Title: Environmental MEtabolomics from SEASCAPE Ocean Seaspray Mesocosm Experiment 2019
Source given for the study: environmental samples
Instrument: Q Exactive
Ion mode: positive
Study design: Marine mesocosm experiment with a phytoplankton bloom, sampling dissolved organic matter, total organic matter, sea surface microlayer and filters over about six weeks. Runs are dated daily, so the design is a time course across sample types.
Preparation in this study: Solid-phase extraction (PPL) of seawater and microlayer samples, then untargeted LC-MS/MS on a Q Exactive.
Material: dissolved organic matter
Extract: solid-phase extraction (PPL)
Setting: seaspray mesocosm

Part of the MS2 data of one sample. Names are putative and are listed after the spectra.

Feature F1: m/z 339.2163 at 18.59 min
101.0232 (2)
111.0439 (1)
129.0544 (2)
153.0547 (4) = C8H9O3+
163.1116 (1)
181.0495 (4) = C9H9O4+
191.1062 (3)
209.1170 (100) = C12H17O3+
219.1013 (3)
237.1119 (60) = C13H17O4+
239.1019 (1)
265.1418 (2)
265.1800 (2)
283.1528 (2)
Feature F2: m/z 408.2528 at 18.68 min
57.0695 (4)
158.0965 (47) = C11H12N+
172.1116 (2)
173.1200 (19) = C12H15N+•
175.1121 (7) = C12H15O+
236.1068 (6) = C16H14NO+
250.1223 (6) = C17H16NO+
262.1211 (3)
264.1376 (4) = C18H18NO+
275.1415 (3)
276.1366 (4) = C19H18NO+
277.1447 (6)
292.1698 (96) = C20H22NO+
293.1775 (88) = C20H23NO+•
293.2077 (2)
296.1273 (3)
306.1836 (3)
318.2217 (21) = C23H28N+
320.2007 (57) = C22H26NO+
325.1674 (24) = C20H23NO3+•
334.1805 (17) = C22H24NO2+
334.2154 (3)
335.2242 (53) = C23H29NO+•
336.1585 (8) = C21H22NO3+
348.2336 (10)
352.1907 (100) = C22H26NO3+
367.2125 (5)
408.2538 (88) = C26H34NO3+ precursor
Feature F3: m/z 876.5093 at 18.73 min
85.0644 (20) = C5H9O+
87.0438 (73) = C4H7O2+
105.0690 (16) = C8H9+
111.0796 (16) = C7H11O+
121.0644 (19) = C8H9O+
127.0744 (17) = C7H11O2+
133.1012 (29) = C10H13+
135.0795 (17) = C9H11O+
139.0753 (34) = C8H11O2+
145.1006 (21) = C11H13+
149.0956 (40) = C10H13O+
151.0752 (26) = C9H11O2+
159.1163 (24) = C12H15+
161.0959 (46) = C11H13O+
163.1124 (19)
165.0910 (23) = C10H13O2+
167.1063 (34) = C10H15O2+
173.1309 (17)
175.1105 (19) = C12H15O+
177.0905 (40) = C11H13O2+
183.1021 (21) = C10H15O3+
191.1059 (19) = C12H15O2+
195.1015 (100) = C11H15O3+
209.1181 (20)
213.1118 (81) = C11H17O4+
257.1529 (35) = C17H21O2+
275.1638 (19) = C17H23O3+
335.1497 (24) = C21H21NO3+•
Feature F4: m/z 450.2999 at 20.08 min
57.0697 (2)
158.0963 (9) = C11H12N+
161.0962 (4) = C11H13O+
173.1199 (5)
174.1275 (1)
261.1279 (2)
278.1537 (11) = C19H20NO+
282.1128 (1)
293.1773 (8)
296.1264 (1)
302.1555 (2)
318.2210 (2)
320.1644 (14) = C21H22NO2+
320.2010 (24) = C22H26NO+
322.1437 (1)
325.1664 (2)
334.2166 (8) = C23H28NO+
335.2242 (22) = C23H29NO+•
338.1750 (100) = C21H24NO3+
360.2672 (6) = C26H34N+
362.2478 (19) = C25H32NO+
367.2141 (13) = C23H29NO3+•
376.2271 (4) = C25H30NO2+
377.2711 (23) = C26H35NO+•
378.2069 (2)
394.2374 (67) = C25H32NO3+
409.2608 (2)
450.3004 (58) = C29H40NO3+ precursor
Feature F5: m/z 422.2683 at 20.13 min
57.0698 (2)
100.9292 (2)
158.0960 (53) = C11H12N+
173.1192 (19) = C12H15N+•
175.1113 (22) = C12H15O+
189.9279 (2)
236.1053 (3)
250.1222 (5) = C17H16NO+
262.1225 (2)
264.1368 (2)
275.1412 (2)
276.1380 (5) = C19H18NO+
277.1463 (7)
290.1534 (2)
291.1608 (2)
292.1690 (100) = C20H22NO+
293.1768 (60) = C20H23NO+•
306.1843 (3)
318.2213 (12) = C23H28N+
320.2003 (36) = C22H26NO+
325.1660 (13) = C20H23NO3+•
334.1798 (20) = C22H24NO2+
334.2161 (2)
335.2235 (25) = C23H29NO+•
348.2320 (13) = C24H30NO+
350.1733 (7) = C22H24NO3+
366.2053 (33) = C23H28NO3+
422.2678 (41) = C27H36NO3+ precursor
Feature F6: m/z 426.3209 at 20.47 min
55.9460 (6)
56.0537 (6)
56.9982 (5)
69.0692 (7) = C5H9+
70.9534 (5)
86.0206 (6)
100.0964 (6)
131.1666 (6)
149.0224 (10) = C8H5O3+
167.0961 (6)
193.0476 (12)
199.8157 (6)
219.1744 (100) = C15H23O+
223.2676 (6)
247.1460 (7)
286.7856 (7)
341.8690 (6)
Feature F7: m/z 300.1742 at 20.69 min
115.9286 (1)
182.0962 (12) = C13H12N+
194.0957 (9) = C14H12N+
222.1273 (100) = C16H16N+
272.1427 (2)
300.1740 (79) = C22H22N+ precursor
Feature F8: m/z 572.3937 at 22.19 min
81.0697 (2)
95.0852 (2)
109.1010 (2)
149.0232 (18) = C8H5O3+
193.0493 (100) = C10H9O4+
252.0857 (5) = C12H14NO5+
345.3144 (4)
362.3413 (22) = C24H44NO+

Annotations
F1 (339.2163): Composition C19H31O5+; not identified further.
F2 (408.2528): Composition C26H34NO3+; not identified further. Estimated probability 1.00.
F3 (876.5093): Composition C47H74NO14+; not identified further.
F4 (450.2999): Likely formula C29H39NO3 ([M+H]+, ion C29H40NO3+). Estimated probability 0.73.
F5 (422.2683): Likely formula C27H35NO3 ([M+H]+, ion C27H36NO3+). Estimated probability 0.70.
F6 (426.3209): Composition C24H44NO5+; not identified further. Estimated probability 0.95.
F7 (300.1742): Composition C22H22N+; not identified further. Estimated probability 0.99.
F8 (572.3937): Tentative composition C34H54NO6+.
